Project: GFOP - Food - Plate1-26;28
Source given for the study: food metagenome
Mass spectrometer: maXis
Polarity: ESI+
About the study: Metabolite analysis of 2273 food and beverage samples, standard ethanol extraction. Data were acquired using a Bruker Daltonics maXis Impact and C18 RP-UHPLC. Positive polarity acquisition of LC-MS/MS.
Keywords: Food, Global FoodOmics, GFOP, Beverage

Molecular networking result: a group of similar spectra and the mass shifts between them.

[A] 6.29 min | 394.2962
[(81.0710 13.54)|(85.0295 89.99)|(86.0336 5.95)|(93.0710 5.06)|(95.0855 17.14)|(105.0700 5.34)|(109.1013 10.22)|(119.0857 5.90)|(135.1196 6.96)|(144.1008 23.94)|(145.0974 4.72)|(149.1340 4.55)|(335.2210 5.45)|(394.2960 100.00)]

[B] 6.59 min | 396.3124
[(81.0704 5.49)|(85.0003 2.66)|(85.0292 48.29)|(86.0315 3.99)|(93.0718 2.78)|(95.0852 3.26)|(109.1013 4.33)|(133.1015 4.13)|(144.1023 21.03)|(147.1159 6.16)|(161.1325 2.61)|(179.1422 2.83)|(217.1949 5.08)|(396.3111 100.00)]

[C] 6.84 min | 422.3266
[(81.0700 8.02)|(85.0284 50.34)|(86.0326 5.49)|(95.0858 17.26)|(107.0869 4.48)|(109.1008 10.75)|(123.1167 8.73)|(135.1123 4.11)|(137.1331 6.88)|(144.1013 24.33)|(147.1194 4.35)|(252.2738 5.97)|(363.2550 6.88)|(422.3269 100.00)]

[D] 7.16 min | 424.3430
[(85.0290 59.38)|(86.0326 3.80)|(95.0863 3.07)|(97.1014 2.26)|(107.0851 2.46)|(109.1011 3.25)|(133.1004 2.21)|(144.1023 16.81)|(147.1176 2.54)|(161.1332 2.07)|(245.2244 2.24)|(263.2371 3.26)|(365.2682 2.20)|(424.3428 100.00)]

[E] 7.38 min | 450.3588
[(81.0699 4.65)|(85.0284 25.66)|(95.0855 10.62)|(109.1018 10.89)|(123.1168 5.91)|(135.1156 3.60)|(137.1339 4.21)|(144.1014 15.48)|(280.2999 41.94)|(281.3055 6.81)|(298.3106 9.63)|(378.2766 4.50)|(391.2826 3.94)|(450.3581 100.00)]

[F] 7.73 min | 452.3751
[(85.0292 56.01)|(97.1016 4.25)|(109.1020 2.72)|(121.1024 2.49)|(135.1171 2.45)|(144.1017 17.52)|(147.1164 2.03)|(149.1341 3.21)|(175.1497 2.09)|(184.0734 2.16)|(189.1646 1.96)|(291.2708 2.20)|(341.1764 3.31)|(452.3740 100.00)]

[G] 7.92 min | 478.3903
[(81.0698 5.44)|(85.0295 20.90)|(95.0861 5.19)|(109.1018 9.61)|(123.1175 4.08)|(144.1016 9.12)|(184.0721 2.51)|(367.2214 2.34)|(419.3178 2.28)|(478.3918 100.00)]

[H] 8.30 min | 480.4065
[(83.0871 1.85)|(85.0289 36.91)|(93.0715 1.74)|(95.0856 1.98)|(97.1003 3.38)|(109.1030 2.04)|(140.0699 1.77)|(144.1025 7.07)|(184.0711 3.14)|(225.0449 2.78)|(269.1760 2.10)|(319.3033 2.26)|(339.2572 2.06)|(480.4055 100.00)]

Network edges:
G - C: 56.0637 (+C4H8)
H - G: 2.0162 (+H2)
C - A: 28.0304 (+C2H4)
E - C: 28.0322 (+C2H4)
H - F: 28.0314 (+C2H4)
B - A: 2.0163 (+H2)
F - D: 28.0320 (+C2H4)

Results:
G: Fragment formulas: 144.1016 C7H14NO2+, 123.1175 C9H15+, 109.1018 C8H13+, 95.0861 C7H11+, 85.0295 C4H5O2+, 81.0698 C6H9+. acylcarnitine; CAR 22:3; C29H51NO4; [M+H]+.
C: Main product ions: 144.1013 C7H14NO2+, 123.1167 C9H15+, 109.1008 C8H13+, 95.0858 C7H11+, 85.0284 C4H5O2+, 81.0700 C6H9+. Ion formula C25H44NO4+; adduct and structure open. Likely class: Fatty Acyls.
H: Fragments are those of a acylcarnitine. Mass fits CAR 22:2, C29H53NO4, as [M+H]+.
A: Fragments are those of a acylcarnitine. Mass fits CAR 16:3, C23H39NO4, as [M+H]+.
E: CAR 20:3, C27H47NO4, [M+H]+; acylcarnitine by its class-specific fragments. Double-bond position and branching are not determined.
F: Ion formula C27H50NO4+; adduct and structure open. Likely class: Fatty Acyls.
B: Ion formula C23H42NO4+; adduct and structure open. Likely class: Fatty Acyls.
D: [M+H]+ of CAR 18:2, C25H45NO4 (rule-based lipid annotation). Double-bond position and branching are not determined.
